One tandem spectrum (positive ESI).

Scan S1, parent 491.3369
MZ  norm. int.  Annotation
237.1482  19  C14H21O3+
219.1739  42  C15H23O+
209.1537  20  C13H21O2+
201.1636  21  C15H21+
159.1167  23  C12H15+
149.1324  25  C11H17+
145.1011  36  C11H13+
139.0752  68  C8H11O2+
135.1167  32  C10H15+
133.1011  38  C10H13+
121.1012  41  C9H13+
119.0856  37  C9H11+
109.1013  28  C8H13+
107.0858  100  C8H11+
105.0702  52  C8H9+
97.0651  21  C6H9O+
95.0859  47  C7H11+
93.0702  84  C7H9+
91.0546  27  C7H7+
81.0704  52  C6H9+
79.0548  25  C6H7+
69.0706  27  C5H9+
Precursor ion composition C29H47O6+; no structure assigned. CE 27.5.

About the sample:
Organism listed for the study: Illicium henryi
MS platform: Q Exactive
Dataset: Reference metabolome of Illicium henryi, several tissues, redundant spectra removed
